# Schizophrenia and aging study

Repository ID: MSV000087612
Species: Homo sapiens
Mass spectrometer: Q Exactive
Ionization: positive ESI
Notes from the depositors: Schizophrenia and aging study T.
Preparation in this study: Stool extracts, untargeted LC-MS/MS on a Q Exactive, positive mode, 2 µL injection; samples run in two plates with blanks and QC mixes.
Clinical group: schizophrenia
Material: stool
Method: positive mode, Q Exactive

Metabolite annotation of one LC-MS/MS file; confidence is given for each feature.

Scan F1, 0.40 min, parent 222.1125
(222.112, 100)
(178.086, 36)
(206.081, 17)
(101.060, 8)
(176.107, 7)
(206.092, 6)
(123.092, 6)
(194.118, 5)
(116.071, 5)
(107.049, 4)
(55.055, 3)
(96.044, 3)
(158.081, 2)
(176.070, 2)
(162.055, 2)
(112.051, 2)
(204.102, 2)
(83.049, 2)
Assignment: Ion formula C12H16NO3+; adduct and structure open.
Assigned peaks: 222.112: C12H16NO3+ (precursor); 206.081: C11H12NO3+ loss of CH4; 204.102: C12H14NO2+ loss of H2O; 194.118: C11H16NO2+ loss of CO; 178.086: C10H12NO2+ loss of C2H4O; 176.107: C11H14NO+ loss of CH2O2; 176.070: C10H10NO2+ loss of C2H6O; 162.055: C9H8NO2+ loss of C3H8O; 158.081: C7H12NO3+ loss of C5H4; 116.071: C5H10NO2+; 107.049: C7H7O+; 101.060: C5H9O2+; 96.044: C5H6NO+; 83.049: C5H7O+; 55.055: C4H7+

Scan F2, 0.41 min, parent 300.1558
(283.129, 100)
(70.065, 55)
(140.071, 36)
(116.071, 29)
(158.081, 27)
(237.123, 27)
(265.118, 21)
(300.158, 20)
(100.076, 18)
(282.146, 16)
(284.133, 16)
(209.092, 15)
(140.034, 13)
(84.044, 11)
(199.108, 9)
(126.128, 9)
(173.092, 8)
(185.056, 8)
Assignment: Ion C13H22N3O5+, likely [M+H]+ of C13H21N3O5; structure open.
Assigned peaks: 300.158: C13H22N3O5+ (precursor); 283.129: C13H19N2O5+ loss of NH3; 282.146: C13H20N3O4+ loss of H2O; 265.118: C13H17N2O4+ loss of H2O + NH3; 237.123: C12H17N2O3+ loss of CH5NO2; 209.092: C10H13N2O3+ loss of C3H9NO2; 199.108: C9H15N2O3+; 185.056: C7H9N2O4+; 173.092: C7H13N2O3+; 158.081: C7H12NO3+; 140.071: C7H10NO2+; 140.034: C6H6NO3+; 126.128: C8H16N+; 116.071: C5H10NO2+; 100.076: C5H10NO+; 84.044: C4H6NO+; 70.065: C4H8N+

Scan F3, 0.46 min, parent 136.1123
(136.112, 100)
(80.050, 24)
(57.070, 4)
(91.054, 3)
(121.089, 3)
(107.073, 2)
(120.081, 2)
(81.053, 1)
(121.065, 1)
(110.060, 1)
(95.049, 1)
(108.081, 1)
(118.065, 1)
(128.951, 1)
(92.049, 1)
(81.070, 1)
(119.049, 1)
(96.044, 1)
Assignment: Ion formula C9H14N+; adduct and structure open.
Assigned peaks: 136.112: C9H14N+ (precursor); 121.089: C8H11N+•; 120.081: C8H10N+ loss of CH4; 108.081: C7H10N+ loss of C2H4; 92.049: C6H6N+ loss of C3H8; 91.054: C7H7+ loss of C2H7N; 80.050: C5H6N+ loss of C4H8; 57.070: C4H9+ loss of C5H5N

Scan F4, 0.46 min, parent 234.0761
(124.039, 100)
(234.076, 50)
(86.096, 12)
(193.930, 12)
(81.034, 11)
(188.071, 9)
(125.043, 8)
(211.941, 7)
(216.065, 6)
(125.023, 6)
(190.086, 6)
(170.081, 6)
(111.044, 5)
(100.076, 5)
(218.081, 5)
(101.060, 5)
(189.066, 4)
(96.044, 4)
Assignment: Ion formula C12H12NO4+; adduct and structure open.
Assigned peaks: 234.076: C12H12NO4+ (precursor); 216.065: C12H10NO3+ loss of H2O; 190.086: C11H12NO2+ loss of CO2; 188.071: C11H10NO2+ loss of CH2O2; 125.023: C6H5O3+; 124.039: C6H6NO2+; 111.044: C6H7O2+; 96.044: C5H6NO+; 81.034: C5H5O+

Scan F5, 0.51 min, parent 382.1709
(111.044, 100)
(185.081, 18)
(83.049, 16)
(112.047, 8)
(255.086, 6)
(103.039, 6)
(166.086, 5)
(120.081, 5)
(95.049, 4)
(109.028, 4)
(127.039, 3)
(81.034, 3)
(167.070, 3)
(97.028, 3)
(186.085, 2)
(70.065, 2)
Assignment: Ion C15H28NO10+, likely [M+NH4]+ of C15H24O10; structure open.
Assigned peaks: 255.086: C12H15O6+; 185.081: C9H13O4+; 166.086: C9H12NO2+; 111.044: C6H7O2+; 103.039: C4H7O3+; 95.049: C6H7O+; 83.049: C5H7O+

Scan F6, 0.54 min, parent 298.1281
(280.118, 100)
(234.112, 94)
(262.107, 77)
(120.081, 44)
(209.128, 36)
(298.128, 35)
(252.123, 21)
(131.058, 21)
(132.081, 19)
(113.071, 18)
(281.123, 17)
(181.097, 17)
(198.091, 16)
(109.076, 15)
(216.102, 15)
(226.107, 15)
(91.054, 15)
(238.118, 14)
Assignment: Ion C14H20NO6+, likely [M+H]+ of C14H19NO6; structure open.
Assigned peaks: 298.128: C14H20NO6+ (precursor); 280.118: C14H18NO5+ loss of H2O; 262.107: C14H16NO4+ loss of 2 H2O; 252.123: C13H18NO4+ loss of CH2O2; 234.112: C13H16NO3+ loss of CH2O2 + H2O; 226.107: C11H16NO4+ loss of C3H4O2; 216.102: C13H14NO2+ loss of CH6O4; 198.091: C13H12NO+; 132.081: C9H10N+; 120.081: C8H10N+; 91.054: C7H7+
Ranked candidates for C14H19NO6 [M+H]+: O=C(O)C(Cc1ccccc1)NCC1(O)OCC(O)C1O, p=0.24; O=C(O)C(Cc1ccccc1)NCC(=O)C(O)C(O)CO, p=0.19; not listed, p=0.57

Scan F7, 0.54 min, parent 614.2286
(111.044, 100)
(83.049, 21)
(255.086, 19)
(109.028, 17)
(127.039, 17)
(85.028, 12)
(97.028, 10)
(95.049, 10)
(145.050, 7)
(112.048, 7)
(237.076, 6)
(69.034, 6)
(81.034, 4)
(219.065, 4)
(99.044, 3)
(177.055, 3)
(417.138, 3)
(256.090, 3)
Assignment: Ion formula C24H40NO17+; adduct and structure open.
Assigned peaks: 255.086: C12H15O6+; 237.076: C12H13O5+; 145.050: C6H9O4+; 127.039: C6H7O3+; 111.044: C6H7O2+; 109.028: C6H5O2+; 97.028: C5H5O2+; 95.049: C6H7O+; 85.028: C4H5O2+; 83.049: C5H7O+; 81.034: C5H5O+; 69.034: C4H5O+

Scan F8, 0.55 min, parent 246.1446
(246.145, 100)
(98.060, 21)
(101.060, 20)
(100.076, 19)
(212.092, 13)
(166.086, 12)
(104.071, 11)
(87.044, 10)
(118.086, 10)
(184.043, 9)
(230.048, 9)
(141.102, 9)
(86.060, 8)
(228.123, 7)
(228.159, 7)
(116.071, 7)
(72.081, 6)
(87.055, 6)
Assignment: Ion C10H20N3O4+, likely [M+H]+ of C10H19N3O4; structure open. Likely class: Carboxylic acids and derivatives.
Assigned peaks: 246.145: C10H20N3O4+ (precursor); 166.086: C9H12NO2+ loss of CH8N2O2; 141.102: C7H13N2O+; 118.086: C5H12NO2+; 116.071: C5H10NO2+; 104.071: C4H10NO2+; 101.060: C5H9O2+; 100.076: C5H10NO+; 98.060: C5H8NO+; 87.055: C3H7N2O+; 87.044: C4H7O2+; 86.060: C4H8NO+; 72.081: C4H10N+

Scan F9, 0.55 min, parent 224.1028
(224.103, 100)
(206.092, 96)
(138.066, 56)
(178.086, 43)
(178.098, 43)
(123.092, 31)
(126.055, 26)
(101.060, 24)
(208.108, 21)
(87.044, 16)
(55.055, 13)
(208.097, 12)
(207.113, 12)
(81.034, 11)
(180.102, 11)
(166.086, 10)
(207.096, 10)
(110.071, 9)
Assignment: Ion formula C10H14N3O3+; adduct and structure open.
Assigned peaks: 224.103: C10H14N3O3+ (precursor); 206.092: C10H12N3O2+ loss of H2O; 178.098: C9H12N3O+ loss of CH2O2; 166.086: C9H12NO2+ loss of CH2N2O; 138.066: C6H8N3O+ loss of C4H6O2; 126.055: C6H8NO2+ loss of C4H6N2O; 123.092: C7H11N2+; 110.071: C5H8N3+; 101.060: C5H9O2+; 87.044: C4H7O2+; 81.034: C5H5O+; 55.055: C4H7+

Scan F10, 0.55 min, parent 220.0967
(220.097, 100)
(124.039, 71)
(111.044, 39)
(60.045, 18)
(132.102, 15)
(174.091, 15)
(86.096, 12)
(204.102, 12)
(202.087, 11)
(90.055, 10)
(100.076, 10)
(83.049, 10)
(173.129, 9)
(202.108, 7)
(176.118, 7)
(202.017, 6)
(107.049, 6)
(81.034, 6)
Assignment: Ion formula C12H14NO3+; adduct and structure open.
Assigned peaks: 220.097: C12H14NO3+ (precursor); 202.087: C12H12NO2+ loss of H2O; 174.091: C11H12NO+ loss of CH2O2; 124.039: C6H6NO2+ loss of C6H8O; 111.044: C6H7O2+; 107.049: C7H7O+; 100.076: C5H10NO+; 90.055: C3H8NO2+; 83.049: C5H7O+; 81.034: C5H5O+; 60.045: C2H6NO+

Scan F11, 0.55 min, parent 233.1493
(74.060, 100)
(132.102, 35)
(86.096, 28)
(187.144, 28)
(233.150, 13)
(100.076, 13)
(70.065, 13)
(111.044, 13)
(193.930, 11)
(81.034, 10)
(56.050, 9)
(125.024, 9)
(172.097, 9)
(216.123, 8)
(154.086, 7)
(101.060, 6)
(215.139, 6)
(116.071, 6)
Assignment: Ion C10H21N2O4+, likely [M+H]+ of C10H20N2O4; structure open.
Assigned peaks: 233.150: C10H21N2O4+ (precursor); 216.123: C10H18NO4+ loss of NH3; 215.139: C10H19N2O3+ loss of H2O; 187.144: C9H19N2O2+ loss of CH2O2; 172.097: C8H14NO3+ loss of C2H7NO; 154.086: C8H12NO2+ loss of C2H9NO2; 132.102: C6H14NO2+; 125.024: C6H5O3+; 116.071: C5H10NO2+; 111.044: C6H7O2+; 101.060: C5H9O2+; 100.076: C5H10NO+; 86.096: C5H12N+; 81.034: C5H5O+; 74.060: C3H8NO+; 70.065: C4H8N+; 56.050: C3H6N+
Ranked candidates for C10H20N2O4 [M+H]+: Threonylleucine, CC(C)CC(NC(=O)C(N)C(C)O)C(=O)O, p=0.08; Thr-Ile, CCC(C)C(NC(=O)C(N)C(C)O)C(=O)O, p=0.04; not listed, p=0.88

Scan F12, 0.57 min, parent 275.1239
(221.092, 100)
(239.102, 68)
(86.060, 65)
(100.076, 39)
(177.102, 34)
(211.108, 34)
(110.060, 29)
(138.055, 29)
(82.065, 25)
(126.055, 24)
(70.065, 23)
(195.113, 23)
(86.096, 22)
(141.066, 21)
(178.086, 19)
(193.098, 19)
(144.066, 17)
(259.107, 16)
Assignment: Ion C11H19N2O6+, likely [M+H]+ of C11H18N2O6; structure open.
Assigned peaks: 239.102: C11H15N2O4+ loss of 2 H2O; 221.092: C11H13N2O3+ loss of 3 H2O; 211.108: C10H15N2O3+ loss of CH2O2 + H2O; 195.113: C10H15N2O2+ loss of CH4O4; 193.098: C10H13N2O2+ loss of CH6O4; 178.086: C10H12NO2+ loss of CH7NO4; 177.102: C10H13N2O+ loss of CH6O5; 144.066: C6H10NO3+; 141.066: C6H9N2O2+; 138.055: C7H8NO2+; 126.055: C6H8NO2+; 110.060: C6H8NO+; 100.076: C5H10NO+; 86.096: C5H12N+; 86.060: C4H8NO+; 82.065: C5H8N+; 70.065: C4H8N+

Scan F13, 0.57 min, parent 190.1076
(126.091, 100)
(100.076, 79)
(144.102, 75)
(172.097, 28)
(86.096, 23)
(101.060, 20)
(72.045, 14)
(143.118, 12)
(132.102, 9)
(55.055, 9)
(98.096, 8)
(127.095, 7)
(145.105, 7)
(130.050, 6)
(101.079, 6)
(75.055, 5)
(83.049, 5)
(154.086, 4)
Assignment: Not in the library, but it fragments like N,N-Bis(2-hydroxyethyl)formamide (O=CN(CCO)CCO) offset by +56.0262 = +C3H4O. Ion C8H16NO4+, neutral C8H15NO4. The formula is firmer than the structure.
Assigned peaks: 172.097: C8H14NO3+ loss of H2O; 144.102: C7H14NO2+ loss of CH2O2; 126.091: C7H12NO+ loss of CH2O2 + H2O; 101.060: C5H9O2+ loss of C3H7NO2; 100.076: C5H10NO+ loss of C3H6O3; 72.045: C3H6NO+

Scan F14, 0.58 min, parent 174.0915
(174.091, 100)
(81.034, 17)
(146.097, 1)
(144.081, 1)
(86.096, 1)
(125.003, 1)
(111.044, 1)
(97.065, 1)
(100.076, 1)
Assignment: Ion formula C11H12NO+; adduct and structure open.
Assigned peaks: 174.091: C11H12NO+ (precursor); 146.097: C10H12N+ loss of CO; 144.081: C10H10N+ loss of CH2O; 81.034: C5H5O+ loss of C6H7N

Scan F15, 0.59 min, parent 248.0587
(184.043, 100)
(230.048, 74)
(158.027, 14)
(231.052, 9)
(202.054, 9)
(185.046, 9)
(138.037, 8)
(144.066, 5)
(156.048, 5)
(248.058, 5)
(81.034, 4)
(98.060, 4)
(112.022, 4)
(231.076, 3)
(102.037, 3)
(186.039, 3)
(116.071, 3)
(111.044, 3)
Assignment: Ion C9H14NO5S+, likely [M+H]+ of C9H13NO5S; structure open. Likely class: Carboxylic acids and derivatives.
Assigned peaks: 248.058: C9H14NO5S+ (precursor); 230.048: C9H12NO4S+ loss of H2O; 202.054: C8H12NO3S+ loss of CH2O2; 184.043: C8H10NO2S+ loss of CH2O2 + H2O; 158.027: C6H8NO2S+ loss of C3H6O3; 156.048: C7H10NOS+ loss of C2H4O4; 144.066: C6H10NO3+; 138.037: C7H8NS+; 112.022: C5H6NS+; 98.060: C5H8NO+; 81.034: C5H5O+
Ranked candidates for C9H13NO5S [M+H]+: CSCCC(NC(=O)C=CC(=O)O)C(=O)O, p=0.33; C=C(C(=O)O)C(=O)NC(CCSC)C(=O)O (in silico), p=0.04; not listed, p=0.63

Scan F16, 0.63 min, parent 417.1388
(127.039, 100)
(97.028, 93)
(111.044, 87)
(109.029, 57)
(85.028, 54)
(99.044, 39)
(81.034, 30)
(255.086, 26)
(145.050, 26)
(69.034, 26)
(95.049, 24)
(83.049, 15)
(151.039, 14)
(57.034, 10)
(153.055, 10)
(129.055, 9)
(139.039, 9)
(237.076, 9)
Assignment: Ion formula C18H25O11+; adduct and structure open.
Assigned peaks: 255.086: C12H15O6+; 237.076: C12H13O5+; 153.055: C8H9O3+; 151.039: C8H7O3+; 145.050: C6H9O4+; 139.039: C7H7O3+; 129.055: C6H9O3+; 127.039: C6H7O3+; 111.044: C6H7O2+; 109.029: C6H5O2+; 99.044: C5H7O2+; 97.028: C5H5O2+; 95.049: C6H7O+; 85.028: C4H5O2+; 83.049: C5H7O+; 81.034: C5H5O+; 69.034: C4H5O+; 57.034: C3H5O+

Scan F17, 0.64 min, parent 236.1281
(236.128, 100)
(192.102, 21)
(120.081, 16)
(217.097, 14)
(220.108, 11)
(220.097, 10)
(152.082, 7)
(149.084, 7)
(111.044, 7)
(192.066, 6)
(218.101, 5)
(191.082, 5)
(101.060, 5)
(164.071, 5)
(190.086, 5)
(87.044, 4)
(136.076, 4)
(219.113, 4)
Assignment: Ion C13H18NO3+, likely [M+H]+ of C13H17NO3; structure open.
Assigned peaks: 236.128: C13H18NO3+ (precursor); 220.097: C12H14NO3+ loss of CH4; 192.102: C11H14NO2+ loss of C2H4O; 192.066: C10H10NO3+ loss of C3H8; 190.086: C11H12NO2+ loss of C2H6O; 164.071: C9H10NO2+ loss of C4H8O; 149.084: C9H11NO+•; 136.076: C8H10NO+; 120.081: C8H10N+; 111.044: C6H7O2+; 101.060: C5H9O2+; 87.044: C4H7O2+

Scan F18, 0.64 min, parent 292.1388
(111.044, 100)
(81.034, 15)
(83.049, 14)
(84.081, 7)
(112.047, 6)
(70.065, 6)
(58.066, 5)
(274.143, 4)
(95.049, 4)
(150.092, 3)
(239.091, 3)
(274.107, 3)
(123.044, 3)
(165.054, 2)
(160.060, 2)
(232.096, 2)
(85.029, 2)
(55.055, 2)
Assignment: Ion C12H22NO7+, likely [M+NH4]+ of C12H18O7; structure open.
Assigned peaks: 111.044: C6H7O2+; 83.049: C5H7O+; 81.034: C5H5O+

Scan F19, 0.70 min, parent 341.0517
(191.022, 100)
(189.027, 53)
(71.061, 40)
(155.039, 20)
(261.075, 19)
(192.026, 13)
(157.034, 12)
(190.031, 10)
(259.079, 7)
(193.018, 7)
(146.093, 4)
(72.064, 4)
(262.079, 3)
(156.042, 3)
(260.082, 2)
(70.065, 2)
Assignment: Unassigned.

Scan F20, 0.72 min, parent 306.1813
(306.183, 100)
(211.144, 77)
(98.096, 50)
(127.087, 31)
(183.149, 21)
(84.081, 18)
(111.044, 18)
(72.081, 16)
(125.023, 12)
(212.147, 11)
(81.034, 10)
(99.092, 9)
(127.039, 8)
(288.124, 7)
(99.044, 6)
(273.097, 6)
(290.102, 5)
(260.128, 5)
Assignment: Tentative composition C16H24N3O3+.
Assigned peaks: 306.183: C16H24N3O3+ (precursor); 260.128: C15H18NO3+ loss of CH6N2; 211.144: C11H19N2O2+ loss of C5H5NO; 183.149: C10H19N2O+; 127.087: C6H11N2O+; 127.039: C6H7O3+; 125.023: C6H5O3+; 111.044: C6H7O2+; 99.092: C5H11N2+; 99.044: C5H7O2+; 98.096: C6H12N+; 84.081: C5H10N+; 81.034: C5H5O+; 72.081: C4H10N+

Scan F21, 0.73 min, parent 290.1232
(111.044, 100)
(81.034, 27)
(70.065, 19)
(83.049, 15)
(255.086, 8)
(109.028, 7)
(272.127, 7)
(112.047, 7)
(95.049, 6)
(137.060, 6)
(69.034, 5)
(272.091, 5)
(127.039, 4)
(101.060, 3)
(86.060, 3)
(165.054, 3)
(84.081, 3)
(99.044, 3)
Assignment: Ion formula C12H20NO7+; adduct and structure open.
Assigned peaks: 255.086: C12H15O6+ loss of H2O + NH3; 137.060: C8H9O2+; 127.039: C6H7O3+; 111.044: C6H7O2+; 109.028: C6H5O2+; 95.049: C6H7O+; 83.049: C5H7O+; 81.034: C5H5O+; 69.034: C4H5O+

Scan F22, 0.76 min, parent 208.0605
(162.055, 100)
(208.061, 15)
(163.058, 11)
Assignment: Ion C10H10NO4+, likely [M+H]+ of C10H9NO4; structure open.
Assigned peaks: 208.061: C10H10NO4+ (precursor); 162.055: C9H8NO2+ loss of CH2O2

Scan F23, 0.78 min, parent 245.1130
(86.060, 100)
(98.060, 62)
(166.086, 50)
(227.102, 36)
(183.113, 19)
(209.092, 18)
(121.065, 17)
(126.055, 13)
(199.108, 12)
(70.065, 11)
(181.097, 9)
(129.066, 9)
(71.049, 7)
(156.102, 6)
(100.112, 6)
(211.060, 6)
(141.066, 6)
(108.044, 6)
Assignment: Ion C10H17N2O5+, likely [M+H]+ of C10H16N2O5; structure open. Likely class: Carboxylic acids and derivatives.
Assigned peaks: 227.102: C10H15N2O4+ loss of H2O; 209.092: C10H13N2O3+ loss of 2 H2O; 199.108: C9H15N2O3+ loss of CH2O2; 183.113: C9H15N2O2+ loss of CH2O3; 181.097: C9H13N2O2+ loss of CH2O2 + H2O; 166.086: C9H12NO2+ loss of CH5NO3; 156.102: C8H14NO2+ loss of C2H3NO3; 141.066: C6H9N2O2+; 129.066: C5H9N2O2+; 126.055: C6H8NO2+; 121.065: C8H9O+; 108.044: C6H6NO+; 100.112: C6H14N+; 98.060: C5H8NO+; 86.060: C4H8NO+; 71.049: C4H7O+; 70.065: C4H8N+

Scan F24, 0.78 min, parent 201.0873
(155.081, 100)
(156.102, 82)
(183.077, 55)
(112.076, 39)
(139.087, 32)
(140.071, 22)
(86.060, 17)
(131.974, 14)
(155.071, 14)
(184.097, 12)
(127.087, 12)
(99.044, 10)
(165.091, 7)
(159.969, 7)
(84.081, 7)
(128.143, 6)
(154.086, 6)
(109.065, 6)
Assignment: Ion C8H13N2O4+, likely [M+H]+ of C8H12N2O4; structure open.
Assigned peaks: 183.077: C8H11N2O3+ loss of H2O; 155.081: C7H11N2O2+ loss of CH2O2; 140.071: C7H10NO2+ loss of CH3NO2; 139.087: C7H11N2O+ loss of CH2O3; 127.087: C6H11N2O+ loss of C2H2O3; 112.076: C6H10NO+ loss of C2H3NO3; 109.065: C7H9O+ loss of CH4N2O3; 99.044: C5H7O2+; 86.060: C4H8NO+; 84.081: C5H10N+

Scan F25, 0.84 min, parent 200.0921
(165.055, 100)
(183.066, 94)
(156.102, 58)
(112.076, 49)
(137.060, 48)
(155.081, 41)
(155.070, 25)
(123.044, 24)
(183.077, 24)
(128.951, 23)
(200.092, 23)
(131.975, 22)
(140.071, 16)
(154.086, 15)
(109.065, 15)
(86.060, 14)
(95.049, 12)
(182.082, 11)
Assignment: Ion formula C9H14NO4+; adduct and structure open.
Assigned peaks: 200.092: C9H14NO4+ (precursor); 183.066: C9H11O4+ loss of NH3; 182.082: C9H12NO3+ loss of H2O; 165.055: C9H9O3+ loss of H2O + NH3; 156.102: C8H14NO2+ loss of CO2; 155.070: C8H11O3+ loss of CH3NO; 154.086: C8H12NO2+ loss of CH2O2; 140.071: C7H10NO2+ loss of C2H4O2; 137.060: C8H9O2+ loss of CH5NO2; 123.044: C7H7O2+ loss of C2H7NO2; 112.076: C6H10NO+ loss of C3H4O3; 109.065: C7H9O+ loss of C2H5NO3; 95.049: C6H7O+; 86.060: C4H8NO+

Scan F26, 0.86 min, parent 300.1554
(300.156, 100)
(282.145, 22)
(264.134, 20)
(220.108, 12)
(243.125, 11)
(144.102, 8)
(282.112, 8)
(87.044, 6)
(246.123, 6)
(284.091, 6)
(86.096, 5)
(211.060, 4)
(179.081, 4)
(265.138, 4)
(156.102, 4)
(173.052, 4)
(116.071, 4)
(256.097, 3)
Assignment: Ion C13H22N3O5+, likely [M+H]+ of C13H21N3O5; structure open.
Assigned peaks: 300.156: C13H22N3O5+ (precursor); 282.145: C13H20N3O4+ loss of H2O; 264.134: C13H18N3O3+ loss of 2 H2O; 246.123: C13H16N3O2+ loss of 3 H2O; 220.108: C11H14N3O2+ loss of C2H8O3; 211.060: C10H11O5+ loss of C3H11N3; 179.081: C9H11N2O2+; 156.102: C8H14NO2+; 144.102: C7H14NO2+; 116.071: C5H10NO2+; 87.044: C4H7O2+; 86.096: C5H12N+

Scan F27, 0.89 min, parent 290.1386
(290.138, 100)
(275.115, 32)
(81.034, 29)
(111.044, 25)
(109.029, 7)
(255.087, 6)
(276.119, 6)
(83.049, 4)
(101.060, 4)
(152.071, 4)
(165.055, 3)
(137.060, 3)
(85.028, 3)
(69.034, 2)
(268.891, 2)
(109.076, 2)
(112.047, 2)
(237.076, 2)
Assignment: Ion formula C16H20NO4+; adduct and structure open.
Assigned peaks: 290.138: C16H20NO4+ (precursor); 275.115: C15H17NO4+•; 165.055: C9H9O3+; 152.071: C8H10NO2+; 137.060: C8H9O2+; 111.044: C6H7O2+; 109.029: C6H5O2+; 101.060: C5H9O2+; 85.028: C4H5O2+; 83.049: C5H7O+; 81.034: C5H5O+; 69.034: C4H5O+

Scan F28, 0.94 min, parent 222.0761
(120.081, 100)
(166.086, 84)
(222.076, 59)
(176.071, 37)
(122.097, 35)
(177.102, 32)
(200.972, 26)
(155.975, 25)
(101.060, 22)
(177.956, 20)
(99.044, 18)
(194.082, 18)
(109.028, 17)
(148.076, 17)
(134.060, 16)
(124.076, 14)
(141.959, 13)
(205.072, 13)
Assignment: Ion formula C11H12NO4+; adduct and structure open.
Assigned peaks: 222.076: C11H12NO4+ (precursor); 194.082: C10H12NO3+ loss of CO; 176.071: C10H10NO2+ loss of CH2O2; 166.086: C9H12NO2+ loss of C2O2; 148.076: C9H10NO+ loss of C2H2O3; 134.060: C8H8NO+ loss of C3H4O3; 124.076: C7H10NO+ loss of C4H2O3; 122.097: C8H12N+ loss of C3O4; 120.081: C8H10N+; 109.028: C6H5O2+; 101.060: C5H9O2+; 99.044: C5H7O2+

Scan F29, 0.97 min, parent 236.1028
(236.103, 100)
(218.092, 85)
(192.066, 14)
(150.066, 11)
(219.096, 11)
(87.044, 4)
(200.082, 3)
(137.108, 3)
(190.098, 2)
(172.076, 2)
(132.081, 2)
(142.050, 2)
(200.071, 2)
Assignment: Ion C11H14N3O3+, likely [M+H]+ of C11H13N3O3; structure open.
Assigned peaks: 236.103: C11H14N3O3+ (precursor); 218.092: C11H12N3O2+ loss of H2O; 200.082: C11H10N3O+ loss of 2 H2O; 192.066: C10H10NO3+ loss of CH4N2; 150.066: C7H8N3O+ loss of C4H6O2; 87.044: C4H7O2+
Ranked candidates for C11H13N3O3 [M+H]+: 4-[(2-oxo-1,3-dihydrobenzimidazol-5-yl)amino]butanoic acid, O=C(O)CCCNc1ccc2[nH]c(=O)[nH]c2c1, p=0.49; not listed, p=0.51
